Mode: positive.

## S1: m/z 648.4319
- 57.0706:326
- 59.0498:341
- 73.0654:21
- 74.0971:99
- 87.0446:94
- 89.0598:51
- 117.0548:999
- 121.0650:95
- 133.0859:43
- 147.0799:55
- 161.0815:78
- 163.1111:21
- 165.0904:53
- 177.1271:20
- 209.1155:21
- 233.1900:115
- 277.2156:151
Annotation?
Ion C33H62NO11+, likely [M+NH4]+ of C33H58O11; structure open. It comes off at 619 s.
Candidates for C33H58O11 [M+NH4]+, with the chance of each: 0.19 COC(=O)COCCOCCOCCOCCOCCOCCOCCOCCOc1ccc(C(C)(C)CC(C)(C)C)cc1 (in silico); 0.04 CCCCCCCCc1ccc(OCCOCCOCCOCCOCCOCCOCCOCCOCC(=O)OC)cc1; 0.77 other
Peak formulas, by exact mass: m/z 57.0706 C4H9+; m/z 59.0498 C3H7O+; m/z 87.0446 C4H7O2+; m/z 89.0598 C4H9O2+; m/z 117.0548 C5H9O3+; m/z 121.0650 C8H9O+; m/z 133.0859 C6H13O3+; m/z 147.0799 C10H11O+; m/z 161.0815 C7H13O4+; m/z 233.1900 C16H25O+

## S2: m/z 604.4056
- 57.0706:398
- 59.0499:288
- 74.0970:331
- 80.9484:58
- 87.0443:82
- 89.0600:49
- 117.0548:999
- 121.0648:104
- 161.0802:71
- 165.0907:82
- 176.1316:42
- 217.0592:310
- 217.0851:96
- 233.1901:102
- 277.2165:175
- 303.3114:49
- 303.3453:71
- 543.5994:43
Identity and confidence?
Ion formula C31H58NO10+; adduct and structure open. It comes off at 621 s.
Peak formulas, by exact mass: m/z 57.0706 C4H9+; m/z 59.0499 C3H7O+; m/z 87.0443 C4H7O2+; m/z 89.0600 C4H9O2+; m/z 117.0548 C5H9O3+; m/z 121.0648 C8H9O+; m/z 165.0907 C10H13O2+; m/z 217.0592 C8H11NO6+•; m/z 233.1901 C16H25O+; m/z 277.2165 C18H29O2+

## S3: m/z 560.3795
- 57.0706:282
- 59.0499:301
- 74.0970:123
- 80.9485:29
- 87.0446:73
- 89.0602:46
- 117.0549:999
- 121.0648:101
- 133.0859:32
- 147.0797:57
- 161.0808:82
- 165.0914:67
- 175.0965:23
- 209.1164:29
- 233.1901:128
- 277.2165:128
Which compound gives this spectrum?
Ion C29H54NO9+, likely [M+NH4]+ of C29H50O9; structure open. Class: Benzene and substituted derivatives. It comes off at 622 s.
Candidates for C29H50O9 [M+NH4]+, with the chance of each: 0.22 COC(=O)COCCOCCOCCOCCOCCOCCOc1ccc(C(C)(C)CC(C)(C)C)cc1 (in silico); 0.05 CCCCCCCCc1ccc(OCCOCCOCCOCCOCCOCCOCC(=O)OC)cc1; 0.73 other
Peak formulas, by exact mass: m/z 57.0706 C4H9+; m/z 59.0499 C3H7O+; m/z 87.0446 C4H7O2+; m/z 89.0602 C4H9O2+; m/z 117.0549 C5H9O3+; m/z 121.0648 C8H9O+; m/z 161.0808 C7H13O4+; m/z 165.0914 C10H13O2+; m/z 233.1901 C16H25O+; m/z 277.2165 C18H29O2+

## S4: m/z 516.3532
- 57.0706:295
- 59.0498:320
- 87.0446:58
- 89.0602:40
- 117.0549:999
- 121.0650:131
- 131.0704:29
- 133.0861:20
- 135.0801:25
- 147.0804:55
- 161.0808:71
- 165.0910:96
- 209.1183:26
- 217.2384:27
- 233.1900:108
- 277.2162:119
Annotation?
Ion C27H50NO8+, likely [M+NH4]+ of C27H46O8; structure open. Class: Benzene and substituted derivatives. It comes off at 623 s.
Candidates for C27H46O8 [M+NH4]+, with the chance of each: 0.23 COC(=O)COCCOCCOCCOCCOCCOc1ccc(C(C)(C)CC(C)(C)C)cc1 (in silico); 0.77 other
Peak formulas, by exact mass: m/z 57.0706 C4H9+; m/z 59.0498 C3H7O+; m/z 87.0446 C4H7O2+; m/z 117.0549 C5H9O3+; m/z 121.0650 C8H9O+; m/z 147.0804 C10H11O+; m/z 161.0808 C7H13O4+; m/z 165.0910 C10H13O2+; m/z 233.1900 C16H25O+; m/z 277.2162 C18H29O2+

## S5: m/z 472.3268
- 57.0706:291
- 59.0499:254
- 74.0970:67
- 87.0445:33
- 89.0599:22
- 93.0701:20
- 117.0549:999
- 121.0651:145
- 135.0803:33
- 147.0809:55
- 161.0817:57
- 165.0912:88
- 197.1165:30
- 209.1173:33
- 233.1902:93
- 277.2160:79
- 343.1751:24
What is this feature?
Ion C25H46NO7+, likely [M+NH4]+ of C25H42O7; structure open. It comes off at 626 s.
Candidates for C25H42O7 [M+NH4]+, with the chance of each: 0.21 COC(=O)COCCOCCOCCOCCOc1ccc(C(C)(C)CC(C)(C)C)cc1 (in silico); 0.04 CCCCCCCCc1ccc(OCCOCCOCCOCCOCC(=O)OC)cc1; 0.75 other
Peak formulas, by exact mass: m/z 57.0706 C4H9+; m/z 59.0499 C3H7O+; m/z 117.0549 C5H9O3+; m/z 121.0651 C8H9O+; m/z 147.0809 C10H11O+; m/z 161.0817 C7H13O4+; m/z 165.0912 C10H13O2+; m/z 233.1902 C16H25O+; m/z 277.2160 C18H29O2+ loss of C7H17NO5

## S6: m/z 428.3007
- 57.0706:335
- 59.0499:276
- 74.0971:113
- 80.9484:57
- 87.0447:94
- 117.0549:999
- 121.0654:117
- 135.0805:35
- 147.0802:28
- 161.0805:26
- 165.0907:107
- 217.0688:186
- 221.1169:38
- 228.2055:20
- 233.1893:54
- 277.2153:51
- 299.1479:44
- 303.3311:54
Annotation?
Ion C23H42NO6+, likely [M+NH4]+ of C23H38O6; structure open. It comes off at 628 s.
Candidates for C23H38O6 [M+NH4]+, with the chance of each: 0.17 COC(=O)COCCOCCOCCOc1ccc(C(C)(C)CC(C)(C)C)cc1 (in silico); 0.83 other
Peak formulas, by exact mass: m/z 57.0706 C4H9+; m/z 59.0499 C3H7O+; m/z 87.0447 C4H7O2+; m/z 117.0549 C5H9O3+; m/z 121.0654 C8H9O+; m/z 165.0907 C10H13O2+

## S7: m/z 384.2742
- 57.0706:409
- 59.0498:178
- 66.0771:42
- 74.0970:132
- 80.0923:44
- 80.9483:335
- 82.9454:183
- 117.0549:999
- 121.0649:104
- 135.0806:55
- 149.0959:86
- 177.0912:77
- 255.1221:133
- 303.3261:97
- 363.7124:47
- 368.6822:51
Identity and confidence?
Ion C21H38NO5+, likely [M+NH4]+ of C21H34O5; structure open. It comes off at 630 s.
Peak formulas, by exact mass: m/z 57.0706 C4H9+; m/z 59.0498 C3H7O+; m/z 117.0549 C5H9O3+; m/z 121.0649 C8H9O+; m/z 135.0806 C9H11O+; m/z 149.0959 C10H13O+; m/z 177.0912 C11H13O2+

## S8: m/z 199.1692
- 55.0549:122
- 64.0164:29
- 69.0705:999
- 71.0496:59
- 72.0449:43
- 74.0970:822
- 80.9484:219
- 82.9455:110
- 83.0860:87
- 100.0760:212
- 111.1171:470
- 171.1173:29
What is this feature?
Ion formula C12H23O2+; adduct and structure open. It comes off at 631 s.
Candidates, with the chance of each: 0.12 CC(C)C(=O)OCC(C)(C)C(O)C(C)C as [M+H-H2O]+; 0.03 [(E)-6-methylhept-4-enyl] 2-methylpropanoate, CC(C)C=CCCCOC(=O)C(C)C as [M+H]+; 0.85 other
Peak formulas, by exact mass: m/z 55.0549 C4H7+ loss of C8H16O2; m/z 69.0705 C5H9+ loss of C7H14O2; m/z 71.0496 C4H7O+ loss of C8H16O; m/z 83.0860 C6H11+ loss of C6H12O2; m/z 111.1171 C8H15+ loss of C4H8O2

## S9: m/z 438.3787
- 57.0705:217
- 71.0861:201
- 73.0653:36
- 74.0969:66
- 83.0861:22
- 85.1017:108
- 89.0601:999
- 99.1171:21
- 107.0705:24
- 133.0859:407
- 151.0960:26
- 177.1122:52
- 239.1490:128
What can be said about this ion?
Ion C23H52NO6+, likely [M+NH4]+ of C23H48O6; structure open. It comes off at 644 s.
Candidates for C23H48O6 [M+NH4]+, with the chance of each: 0.30 2-[2-[2-[2-(2-tridecoxyethoxy)ethoxy]ethoxy]ethoxy]ethanol, CCCCCCCCCCCCCOCCOCCOCCOCCOCCO; 0.70 other
Peak formulas, by exact mass: m/z 57.0705 C4H9+; m/z 71.0861 C5H11+; m/z 85.1017 C6H13+; m/z 239.1490 C10H23O6+ loss of C13H29N

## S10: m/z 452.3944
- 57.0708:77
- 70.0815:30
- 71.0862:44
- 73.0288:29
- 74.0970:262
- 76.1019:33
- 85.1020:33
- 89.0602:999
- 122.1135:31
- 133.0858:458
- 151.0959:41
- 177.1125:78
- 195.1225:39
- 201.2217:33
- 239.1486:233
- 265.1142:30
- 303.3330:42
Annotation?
Ion formula C24H54NO6+; adduct and structure open. It comes off at 656 s.
Peak formulas, by exact mass: m/z 57.0708 C4H9+; m/z 71.0862 C5H11+; m/z 239.1486 C10H23O6+

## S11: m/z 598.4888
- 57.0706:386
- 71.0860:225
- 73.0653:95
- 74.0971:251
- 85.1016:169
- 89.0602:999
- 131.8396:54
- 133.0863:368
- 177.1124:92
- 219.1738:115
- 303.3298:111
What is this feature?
Ion formula C31H68NO9+; adduct and structure open. Class: Organooxygen compounds. It comes off at 668 s.
Peak formulas, by exact mass: m/z 57.0706 C4H9+; m/z 71.0860 C5H11+; m/z 73.0653 C4H9O+; m/z 85.1016 C6H13+

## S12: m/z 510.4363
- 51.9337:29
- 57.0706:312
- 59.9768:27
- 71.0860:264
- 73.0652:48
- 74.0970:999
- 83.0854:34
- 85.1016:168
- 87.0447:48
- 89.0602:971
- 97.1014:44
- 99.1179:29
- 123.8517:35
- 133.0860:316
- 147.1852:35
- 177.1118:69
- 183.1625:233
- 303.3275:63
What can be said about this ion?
Ion formula C27H60NO7+; adduct and structure open. It comes off at 669 s.
Peak formulas, by exact mass: m/z 57.0706 C4H9+; m/z 71.0860 C5H11+; m/z 73.0652 C4H9O+; m/z 85.1016 C6H13+; m/z 87.0447 C4H7O2+; m/z 97.1014 C7H13+

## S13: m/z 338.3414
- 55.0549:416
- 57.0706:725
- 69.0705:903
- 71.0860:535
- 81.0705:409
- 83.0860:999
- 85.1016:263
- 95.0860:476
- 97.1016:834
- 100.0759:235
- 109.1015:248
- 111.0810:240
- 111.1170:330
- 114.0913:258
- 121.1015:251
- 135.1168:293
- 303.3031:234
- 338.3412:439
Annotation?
Lipid FA 22:1 amide (C22H43NO, [M+H]+), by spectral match. It comes off at 705 s.
Peak formulas, by exact mass: m/z 55.0549 C4H7+; m/z 57.0706 C4H9+; m/z 69.0705 C5H9+; m/z 71.0860 C5H11+; m/z 81.0705 C6H9+; m/z 83.0860 C6H11+; m/z 85.1016 C6H13+; m/z 95.0860 C7H11+; m/z 97.1016 C7H13+; m/z 100.0759 C5H10NO+; m/z 109.1015 C8H13+; m/z 111.0810 C7H11O+; m/z 111.1170 C8H15+; m/z 114.0913 C6H12NO+; m/z 121.1015 C9H13+; m/z 135.1168 C10H15+; m/z 338.3412 C22H44NO+ precursor

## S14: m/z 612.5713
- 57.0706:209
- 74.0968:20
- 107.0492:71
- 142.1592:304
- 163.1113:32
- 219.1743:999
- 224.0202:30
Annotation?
Level 4: C41H74NO2+. It comes off at 771 s.
Peak formulas, by exact mass: m/z 57.0706 C4H9+; m/z 107.0492 C7H7O+; m/z 142.1592 C9H20N+; m/z 219.1743 C15H23O+

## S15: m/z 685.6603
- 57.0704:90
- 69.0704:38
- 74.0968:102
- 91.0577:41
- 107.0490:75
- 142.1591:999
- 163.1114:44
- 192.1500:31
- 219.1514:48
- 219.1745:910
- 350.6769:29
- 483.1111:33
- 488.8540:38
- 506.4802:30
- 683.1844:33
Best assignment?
Level 4: C45H85N2O2+. It comes off at 772 s.
Peak formulas, by exact mass: m/z 57.0704 C4H9+; m/z 74.0968 C4H12N+; m/z 107.0490 C7H7O+; m/z 142.1591 C9H20N+; m/z 163.1114 C11H15O+; m/z 219.1745 C15H23O+

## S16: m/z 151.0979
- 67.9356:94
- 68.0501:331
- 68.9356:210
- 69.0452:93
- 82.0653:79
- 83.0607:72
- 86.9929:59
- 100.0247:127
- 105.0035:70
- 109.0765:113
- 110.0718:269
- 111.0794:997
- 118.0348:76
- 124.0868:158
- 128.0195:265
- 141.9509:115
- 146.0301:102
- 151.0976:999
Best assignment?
Ion formula C7H11N4+; adduct and structure open. It comes off at 855 s.
Peak formulas, by exact mass: m/z 68.0501 C4H6N+ loss of C3H5N3; m/z 69.0452 C3H5N2+ loss of C4H6N2; m/z 82.0653 C5H8N+ loss of C2H3N3; m/z 83.0607 C4H7N2+ loss of C3H4N2; m/z 109.0765 C6H9N2+ loss of CH2N2; m/z 110.0718 C5H8N3+ loss of C2H3N; m/z 124.0868 C6H10N3+ loss of HCN; m/z 151.0976 C7H11N4+ precursor

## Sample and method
Source given for the study: environmental samples
MS platform: Q Exactive
Preparation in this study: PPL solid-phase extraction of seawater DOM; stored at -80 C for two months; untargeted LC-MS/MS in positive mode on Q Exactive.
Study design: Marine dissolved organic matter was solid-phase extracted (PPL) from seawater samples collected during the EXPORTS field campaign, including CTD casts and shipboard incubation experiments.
Run details: setting: shipboard incubation experiment; method: LC-MS/MS positive mode, Q Exactive; material: seawater dissolved organic matter (PPL extract)
Study: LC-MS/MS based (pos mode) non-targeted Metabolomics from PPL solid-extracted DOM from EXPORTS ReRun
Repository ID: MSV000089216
